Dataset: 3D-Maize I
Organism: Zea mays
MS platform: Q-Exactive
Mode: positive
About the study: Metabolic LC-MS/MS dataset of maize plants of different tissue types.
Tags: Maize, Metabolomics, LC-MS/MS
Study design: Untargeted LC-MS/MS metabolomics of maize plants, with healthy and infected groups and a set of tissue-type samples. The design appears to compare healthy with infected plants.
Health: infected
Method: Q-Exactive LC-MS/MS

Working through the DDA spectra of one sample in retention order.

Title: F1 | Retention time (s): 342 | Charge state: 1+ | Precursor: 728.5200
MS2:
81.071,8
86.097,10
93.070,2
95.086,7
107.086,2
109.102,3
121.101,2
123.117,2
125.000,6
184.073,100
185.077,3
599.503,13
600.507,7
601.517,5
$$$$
Fragments are those of a phosphatidylcholine. Mass fits PC 32:3, C40H74NO8P, as [M+H]+. Only the total of carbons and double bonds is known.
Annotated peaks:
- 81.071 C6H9+
- 86.097 C5H12N+
- 95.086 C7H11+
- 125.000 C2H6O4P+
- 184.073 C5H15NO4P+
- 599.503 C39H67O4+ (loss of CH8NO4P)

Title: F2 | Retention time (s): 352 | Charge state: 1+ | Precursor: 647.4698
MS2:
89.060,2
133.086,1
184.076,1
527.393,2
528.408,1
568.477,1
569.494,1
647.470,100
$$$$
Ion C33H68NaO10+, likely [M+Na]+ of C33H68O10; structure open. Likely class: Organooxygen compounds. Another ion of the same compound would help confirm this.
Annotated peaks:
- 89.060 C4H9O2+
- 133.086 C6H13O3+
- 647.470 C33H68NaO10+ (precursor)

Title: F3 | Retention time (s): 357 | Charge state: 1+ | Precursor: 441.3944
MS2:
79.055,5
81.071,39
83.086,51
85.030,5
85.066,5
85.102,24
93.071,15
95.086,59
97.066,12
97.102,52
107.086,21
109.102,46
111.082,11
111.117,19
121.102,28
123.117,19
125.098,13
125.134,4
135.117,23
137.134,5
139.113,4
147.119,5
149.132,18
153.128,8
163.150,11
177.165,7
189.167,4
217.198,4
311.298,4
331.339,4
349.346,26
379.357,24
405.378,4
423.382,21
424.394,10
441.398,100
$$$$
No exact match. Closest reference: MG 18:1 ([M+H]+ 357.2999), shifted by +84.0939 (+C6H12). That gives C27H52O4 ([M+H]+). Most simply C6H12 more (longer chain), position undetermined. The scaffold is a hypothesis.
Annotated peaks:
- 81.071 C6H9+
- 83.086 C6H11+
- 85.066 C5H9O+
- 85.102 C6H13+
- 95.086 C7H11+
- 97.102 C7H13+
- 107.086 C8H11+
- 109.102 C8H13+
- 111.117 C8H15+
- 121.102 C9H13+
- 123.117 C9H15+
- 135.117 C10H15+
- 137.134 C10H17+
- 149.132 C11H17+
- 153.128 C10H17O+
- 349.346 C24H45O+ (loss of C3H8O3)
- 441.398 C27H53O4+ (precursor)

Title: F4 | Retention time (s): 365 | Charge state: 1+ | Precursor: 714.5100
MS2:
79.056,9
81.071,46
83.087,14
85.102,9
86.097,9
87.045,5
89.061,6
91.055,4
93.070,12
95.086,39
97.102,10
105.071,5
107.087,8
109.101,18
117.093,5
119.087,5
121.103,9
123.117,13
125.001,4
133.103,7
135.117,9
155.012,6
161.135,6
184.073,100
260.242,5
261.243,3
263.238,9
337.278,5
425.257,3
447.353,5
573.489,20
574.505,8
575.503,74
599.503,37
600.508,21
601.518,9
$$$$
Composition C39H73NO8P+; not identified further. Likely class: Glycerophospholipids.
Annotated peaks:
- 81.071 C6H9+
- 85.102 C6H13+
- 86.097 C5H12N+
- 87.045 C4H7O2+
- 91.055 C7H7+
- 93.070 C7H9+
- 95.086 C7H11+
- 97.102 C7H13+
- 109.101 C8H13+
- 123.117 C9H15+
- 135.117 C10H15+
- 184.073 C5H15NO4P+
- 263.238 C18H31O+
- 573.489 C37H65O4+ (loss of C2H8NO4P)
- 575.503 C37H67O4+ (loss of C2H6NO4P)

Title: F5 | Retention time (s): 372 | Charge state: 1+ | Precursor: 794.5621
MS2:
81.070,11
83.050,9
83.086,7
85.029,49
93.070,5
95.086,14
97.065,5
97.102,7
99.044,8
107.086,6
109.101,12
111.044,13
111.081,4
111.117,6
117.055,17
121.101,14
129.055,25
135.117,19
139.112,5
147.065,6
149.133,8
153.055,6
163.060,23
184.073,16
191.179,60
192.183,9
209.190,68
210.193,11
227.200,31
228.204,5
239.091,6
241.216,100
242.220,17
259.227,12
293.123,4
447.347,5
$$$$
Ion C41H80NO13+, likely [M+NH4]+ of C41H76O13; structure open.
Annotated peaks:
- 81.070 C6H9+
- 83.050 C5H7O+
- 83.086 C6H11+
- 85.029 C4H5O2+
- 93.070 C7H9+
- 95.086 C7H11+
- 97.065 C6H9O+
- 97.102 C7H13+
- 99.044 C5H7O2+
- 107.086 C8H11+
- 109.101 C8H13+
- 111.044 C6H7O2+
- 111.081 C7H11O+
- 111.117 C8H15+
- 117.055 C5H9O3+
- 121.101 C9H13+
- 129.055 C6H9O3+
- 135.117 C10H15+
- 139.112 C9H15O+
- 147.065 C6H11O4+
- 149.133 C11H17+
- 153.055 C8H9O3+
- 163.060 C6H11O5+
- 184.073 C9H12O4+•
- 191.179 C14H23+
- 209.190 C14H25O+
- 227.200 C14H27O2+
- 239.091 C12H15O5+
- 241.216 C15H29O2+
- 259.227 C15H31O3+
- 293.123 C12H21O8+

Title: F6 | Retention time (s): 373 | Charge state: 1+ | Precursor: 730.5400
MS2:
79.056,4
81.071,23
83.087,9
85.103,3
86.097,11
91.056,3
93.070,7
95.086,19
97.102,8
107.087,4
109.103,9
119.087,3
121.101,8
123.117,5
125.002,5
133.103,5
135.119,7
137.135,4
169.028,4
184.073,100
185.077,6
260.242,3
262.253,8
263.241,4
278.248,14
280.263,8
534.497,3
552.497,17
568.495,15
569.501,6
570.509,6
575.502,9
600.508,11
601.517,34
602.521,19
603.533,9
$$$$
Fragments are those of a phosphatidylcholine. Mass fits PC 32:2, C40H76NO8P, as [M+H]+. Only the total of carbons and double bonds is known.
Annotated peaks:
- 81.071 C6H9+
- 86.097 C5H12N+
- 93.070 C7H9+
- 95.086 C7H11+
- 97.102 C7H13+
- 121.101 C9H13+
- 123.117 C9H15+
- 184.073 C5H15NO4P+
- 262.253 C18H32N+
- 278.248 C18H32NO+
- 280.263 C18H34NO+
- 568.495 C34H66NO5+ (loss of C6H11O3P)
- 570.509 C34H68NO5+ (loss of C6H9O3P)

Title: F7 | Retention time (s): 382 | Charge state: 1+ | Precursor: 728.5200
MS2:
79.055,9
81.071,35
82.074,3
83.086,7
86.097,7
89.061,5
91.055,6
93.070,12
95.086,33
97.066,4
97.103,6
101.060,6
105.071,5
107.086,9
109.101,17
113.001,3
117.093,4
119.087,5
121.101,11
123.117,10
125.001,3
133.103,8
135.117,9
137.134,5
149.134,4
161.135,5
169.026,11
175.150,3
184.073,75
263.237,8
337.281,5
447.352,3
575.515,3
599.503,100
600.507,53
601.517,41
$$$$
Tentative composition C40H75NO8P+.
Annotated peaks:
- 79.055 C6H7+
- 81.071 C6H9+
- 83.086 C6H11+
- 86.097 C5H12N+
- 91.055 C7H7+
- 93.070 C7H9+
- 95.086 C7H11+
- 101.060 C5H9O2+
- 107.086 C8H11+
- 109.101 C8H13+
- 121.101 C9H13+
- 123.117 C9H15+
- 135.117 C10H15+
- 169.026 C4H10O5P+
- 184.073 C5H15NO4P+
- 263.237 C18H31O+
- 599.503 C39H67O4+ (loss of CH8NO4P)

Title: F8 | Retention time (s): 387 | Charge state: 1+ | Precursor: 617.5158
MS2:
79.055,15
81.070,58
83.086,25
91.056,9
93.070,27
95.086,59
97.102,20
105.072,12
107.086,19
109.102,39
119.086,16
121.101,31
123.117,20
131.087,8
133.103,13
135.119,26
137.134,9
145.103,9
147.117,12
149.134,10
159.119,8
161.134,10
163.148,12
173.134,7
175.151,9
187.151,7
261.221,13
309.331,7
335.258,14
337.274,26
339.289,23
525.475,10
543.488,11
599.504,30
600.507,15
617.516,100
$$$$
Tentative composition C39H69O5+.
Annotated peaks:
- 79.055 C6H7+
- 81.070 C6H9+
- 83.086 C6H11+
- 93.070 C7H9+
- 95.086 C7H11+
- 97.102 C7H13+
- 107.086 C8H11+
- 109.102 C8H13+
- 119.086 C9H11+
- 121.101 C9H13+
- 123.117 C9H15+
- 147.117 C11H15+
- 163.148 C12H19+
- 261.221 C18H29O+
- 335.258 C21H35O3+
- 337.274 C21H37O3+
- 339.289 C21H39O3+
- 599.504 C39H67O4+ (loss of H2O)
- 617.516 C39H69O5+ (precursor)

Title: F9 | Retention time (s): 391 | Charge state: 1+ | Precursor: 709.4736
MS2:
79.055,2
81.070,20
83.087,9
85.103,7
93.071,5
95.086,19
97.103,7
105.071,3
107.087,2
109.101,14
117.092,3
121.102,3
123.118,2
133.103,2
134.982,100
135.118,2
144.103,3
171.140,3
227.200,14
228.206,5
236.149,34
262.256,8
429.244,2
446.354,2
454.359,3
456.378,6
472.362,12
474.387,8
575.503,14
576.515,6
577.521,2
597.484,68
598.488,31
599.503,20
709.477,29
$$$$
CCCCCC=CCC=CCCCCCCCC(=O)OC(COC(=O)CCCCCCCCCCCCCCC)COP(=O)(O)OC or a close isomer (C38H71O8P, [M+Na]+).
Annotated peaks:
- 81.070 C6H9+
- 95.086 C7H11+
- 109.101 C8H13+
- 134.982 CH5NaO4P+
- 227.200 C14H27O2+
- 599.503 C37H68NaO4+ (loss of CH3O4P)
- 709.477 C38H71NaO8P+ (precursor)

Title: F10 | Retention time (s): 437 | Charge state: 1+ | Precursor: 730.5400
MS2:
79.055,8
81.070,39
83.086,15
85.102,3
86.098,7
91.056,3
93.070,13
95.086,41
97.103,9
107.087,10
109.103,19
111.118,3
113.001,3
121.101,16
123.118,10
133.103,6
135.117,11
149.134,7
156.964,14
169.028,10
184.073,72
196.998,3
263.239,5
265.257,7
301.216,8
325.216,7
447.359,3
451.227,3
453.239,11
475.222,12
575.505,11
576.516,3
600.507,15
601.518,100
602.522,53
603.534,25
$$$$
[M+H]+ of PC 32:2, C40H76NO8P (rule-based lipid annotation). Only the total of carbons and double bonds is known.
Annotated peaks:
- 81.070 C6H9+
- 83.086 C6H11+
- 93.070 C7H9+
- 95.086 C7H11+
- 121.101 C9H13+
- 135.117 C10H15+
- 184.073 C5H15NO4P+
- 263.239 C18H31O+
- 301.216 C20H29O2+
- 575.505 C37H67O4+ (loss of C3H10NO4P)
- 601.518 C39H69O4+ (loss of CH8NO4P)
- 603.534 C39H71O4+ (loss of CH6NO4P)

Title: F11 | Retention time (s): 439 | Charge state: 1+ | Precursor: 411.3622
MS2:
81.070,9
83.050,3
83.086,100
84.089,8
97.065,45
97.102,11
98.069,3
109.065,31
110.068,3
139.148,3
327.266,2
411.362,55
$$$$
Ion C29H47O+, likely [M+H]+ of C29H46O; structure open.
Annotated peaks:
- 81.070 C6H9+
- 83.086 C6H11+
- 97.065 C6H9O+
- 97.102 C7H13+
- 109.065 C7H9O+
- 411.362 C29H47O+ (precursor)
Possible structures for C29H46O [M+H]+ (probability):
- 49% Stigmasta-4,22-dien-3-one, CCC(C=CC(C)C1CCC2C3CCC4=CC(=O)CCC4(C)C3CCC12C)C(C)C
- 4% C=C(C)C(C)(C)CCC(C)C1CCC2C3CCC4=CC(=O)CCC4(C)C3CCC12C
- 4% CCC(=CCC(C)C)C(C)C1CCC2C3CCC4=CC(=O)CCC4(C)C3CCC12C
- 43% not listed

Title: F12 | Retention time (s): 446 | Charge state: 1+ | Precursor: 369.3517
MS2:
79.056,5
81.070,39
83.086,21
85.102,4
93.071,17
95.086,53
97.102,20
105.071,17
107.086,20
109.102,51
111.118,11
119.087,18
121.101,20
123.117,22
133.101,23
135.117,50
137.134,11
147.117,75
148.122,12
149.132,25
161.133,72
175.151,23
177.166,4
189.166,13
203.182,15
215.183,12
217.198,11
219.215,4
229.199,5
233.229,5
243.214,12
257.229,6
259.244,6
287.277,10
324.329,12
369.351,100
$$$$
Composition C27H45+; not identified further.
Annotated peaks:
- 81.070 C6H9+
- 83.086 C6H11+
- 85.102 C6H13+
- 95.086 C7H11+
- 97.102 C7H13+
- 107.086 C8H11+
- 109.102 C8H13+
- 111.118 C8H15+
- 119.087 C9H11+
- 121.101 C9H13+
- 123.117 C9H15+
- 133.101 C10H13+
- 135.117 C10H15+
- 147.117 C11H15+
- 149.132 C11H17+
- 161.133 C12H17+
- 259.244 C19H31+ (loss of C8H14)
- 369.351 C27H45+ (precursor)

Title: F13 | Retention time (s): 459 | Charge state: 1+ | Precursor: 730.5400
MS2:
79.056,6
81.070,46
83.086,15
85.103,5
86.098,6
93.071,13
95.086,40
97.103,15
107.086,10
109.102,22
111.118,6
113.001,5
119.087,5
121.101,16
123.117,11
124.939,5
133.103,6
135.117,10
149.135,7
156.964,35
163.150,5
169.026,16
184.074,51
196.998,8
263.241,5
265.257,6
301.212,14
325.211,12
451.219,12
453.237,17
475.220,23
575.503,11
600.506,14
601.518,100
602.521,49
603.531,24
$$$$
Composition C40H77NO8P+; not identified further.
Annotated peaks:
- 81.070 C6H9+
- 83.086 C6H11+
- 95.086 C7H11+
- 107.086 C8H11+
- 109.102 C8H13+
- 121.101 C9H13+
- 123.117 C9H15+
- 135.117 C10H15+
- 169.026 C4H10O5P+
- 184.074 C5H15NO4P+
- 575.503 C37H67O4+ (loss of C3H10NO4P)
- 601.518 C39H69O4+ (loss of CH8NO4P)

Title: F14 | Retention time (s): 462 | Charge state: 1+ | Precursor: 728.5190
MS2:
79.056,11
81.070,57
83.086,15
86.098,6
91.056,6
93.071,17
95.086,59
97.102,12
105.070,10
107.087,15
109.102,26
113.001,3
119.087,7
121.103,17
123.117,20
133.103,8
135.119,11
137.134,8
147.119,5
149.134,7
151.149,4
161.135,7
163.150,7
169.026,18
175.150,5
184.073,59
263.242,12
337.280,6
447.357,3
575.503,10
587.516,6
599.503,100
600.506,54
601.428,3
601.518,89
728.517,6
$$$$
PC 32:3, C40H74NO8P, [M+H]+; phosphatidylcholine by its class-specific fragments. Sum composition; the individual chains are not resolved.
Annotated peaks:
- 81.070 C6H9+
- 83.086 C6H11+
- 95.086 C7H11+
- 97.102 C7H13+
- 105.070 C8H9+
- 109.102 C8H13+
- 123.117 C9H15+
- 169.026 C4H10O5P+
- 184.073 C5H15NO4P+
- 575.503 C37H67O4+ (loss of C3H8NO4P)
- 587.516 C35H72O4P+ (loss of C5H3NO4)
- 599.503 C39H67O4+ (loss of CH8NO4P)
- 601.518 C39H69O4+ (loss of CH6NO4P)
- 728.517 C40H75NO8P+ (precursor)

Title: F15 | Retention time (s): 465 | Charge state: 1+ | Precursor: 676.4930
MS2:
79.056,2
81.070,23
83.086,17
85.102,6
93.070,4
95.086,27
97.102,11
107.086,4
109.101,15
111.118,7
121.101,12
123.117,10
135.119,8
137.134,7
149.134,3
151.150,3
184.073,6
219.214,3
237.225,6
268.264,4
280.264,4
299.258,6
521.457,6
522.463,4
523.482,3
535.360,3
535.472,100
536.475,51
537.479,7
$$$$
Composition C36H71NO8P+; not identified further.
Annotated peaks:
- 81.070 C6H9+
- 83.086 C6H11+
- 85.102 C6H13+
- 93.070 C7H9+
- 95.086 C7H11+
- 97.102 C7H13+
- 107.086 C8H11+
- 109.101 C8H13+
- 121.101 C9H13+
- 123.117 C9H15+
- 184.073 C5H15NO4P+
- 280.264 C18H34NO+
- 299.258 C18H35O3+
- 521.457 C33H61O4+ (loss of C3H10NO4P)
- 535.472 C34H63O4+ (loss of C2H8NO4P)

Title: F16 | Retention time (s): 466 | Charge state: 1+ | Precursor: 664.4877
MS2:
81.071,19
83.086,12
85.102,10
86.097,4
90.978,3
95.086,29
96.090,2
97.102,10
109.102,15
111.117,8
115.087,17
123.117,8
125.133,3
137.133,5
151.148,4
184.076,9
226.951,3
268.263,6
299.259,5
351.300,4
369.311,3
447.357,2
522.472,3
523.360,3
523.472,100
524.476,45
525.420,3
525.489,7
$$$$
Composition C35H71NO8P+; not identified further.
Annotated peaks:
- 81.071 C6H9+
- 83.086 C6H11+
- 85.102 C6H13+
- 86.097 C5H12N+
- 95.086 C7H11+
- 97.102 C7H13+
- 109.102 C8H13+
- 111.117 C8H15+
- 123.117 C9H15+
- 137.133 C10H17+
- 184.076 C12H10NO+
- 268.263 C17H34NO+
- 299.259 C18H35O3+
- 523.472 C33H63O4+ (loss of C2H8NO4P)
- 525.489 C33H65O4+ (loss of C2H6NO4P)
